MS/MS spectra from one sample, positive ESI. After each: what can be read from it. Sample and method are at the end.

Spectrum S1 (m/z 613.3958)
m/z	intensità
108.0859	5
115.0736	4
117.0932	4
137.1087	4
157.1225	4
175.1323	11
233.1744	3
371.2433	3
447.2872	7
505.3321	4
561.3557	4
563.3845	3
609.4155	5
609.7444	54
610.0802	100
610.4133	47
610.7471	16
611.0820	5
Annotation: Unknown. RT = 10.5 min

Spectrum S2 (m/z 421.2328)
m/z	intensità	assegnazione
146.9823	25	C2H5NaO4P+
162.9805	3
164.9825	3
180.9848	4
203.0473	6
221.0547	27	C6H15NaO5P+
321.1449	62	C12H27NaO6P+ (loss of C6H12O)
322.1449	11
419.2823	7
421.2337	100	C18H39NaO7P+ (precursor)
Annotation: C18H39NaO7P+; most likely C18H39O7P as [M+Na]+. No structure assigned. RT = 12.0 min

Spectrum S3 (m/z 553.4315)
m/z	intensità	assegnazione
71.0878	9
85.1021	7	C6H13+
89.0602	52	C4H9O2+
113.1332	6	C8H17+
117.0903	9	C6H13O2+
127.1467	5	C9H19+
133.0850	100	C6H13O3+
134.0898	5
177.1125	44	C8H17O4+
183.2103	4	C13H27+
221.1371	6	C10H21O5+
327.1975	4
333.1933	4
371.2297	5	C16H35O9+ (loss of C13H26)
509.4040	4	C27H57O8+ (loss of C2H4O)
539.4116	5	C28H59O9+ (loss of CH2)
551.3563	64
551.8370	5
Annotation: C29H61O9+; most likely C29H60O9 as [M+H]+. No structure assigned. RT = 7.3 min.
Possible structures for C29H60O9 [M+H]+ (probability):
  CCCCCCCCCCCCCOCCOCCOCCOCCOCCOCCOCCOCCO 24%
  none of these 76%

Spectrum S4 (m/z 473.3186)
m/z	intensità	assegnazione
249.0644	23
250.0737	5
251.0439	8
305.1288	60	C17H22O3P+ (loss of C12H24)
306.1317	12
307.1078	5
361.1925	100	C21H30O3P+ (loss of C8H16)
362.1938	24
363.1836	9
417.2576	22	C25H38O3P+ (loss of C4H8)
418.2603	7
Annotation: C29H46O3P+; most likely C29H45O3P as [M+H]+. No structure assigned. RT = 9.3 min.
Possible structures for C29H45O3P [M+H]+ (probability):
  CC(C)(C)c1ccc(OP(C)(=O)Oc2ccc(C(C)(C)C)cc2C(C)(C)C)c(C(C)(C)C)c1 25%
  bis(2,4-ditert-butylphenyl) methyl phosphite, COP(Oc1ccc(C(C)(C)C)cc1C(C)(C)C)Oc1ccc(C(C)(C)C)cc1C(C)(C)C 14%
  Cc1cc(C(C)(C)C)c(OP(O)Oc2ccc(C(C)(C)C)cc2C(C)(C)C)c(C(C)(C)C)c1 11%
  none of these 50%

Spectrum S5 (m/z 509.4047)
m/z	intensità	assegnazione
71.0875	9	C5H11+
85.1022	16	C6H13+
89.0599	100
90.0628	8
97.1025	7	C7H13+
133.0856	98
177.1127	40
180.9894	9
183.2120	13	C13H27+
239.1497	9	C10H23O6+
283.1745	9	C12H27O7+
296.1927	51
296.6947	26
297.1919	7	C13H29O7+
327.2019	13	C14H31O8+ (loss of C13H26)
367.0815	8
441.1552	8
507.3146	12
Annotation: C27H57O8+; most likely C27H56O8 as [M+H]+. No structure assigned. RT = 7.5 min.
Possible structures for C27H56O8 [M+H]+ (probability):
  CCCCCCCCCCCCCOCCOCCOCCOCCOCCOCCOCCO 14%
  CC(C)CCCCCCCCCCOCCOCCOCCOCCOCCOCCOCCO 8%
  none of these 78%

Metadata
Sample origin: Homo sapiens
Mass spectrometer: maXis
Preparation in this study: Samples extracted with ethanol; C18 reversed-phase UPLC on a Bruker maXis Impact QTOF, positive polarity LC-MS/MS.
Material: skin swab
Clinical group: healthy late preterm infant
Method: C18 RP-UPLC maXis Impact positive mode
Keywords: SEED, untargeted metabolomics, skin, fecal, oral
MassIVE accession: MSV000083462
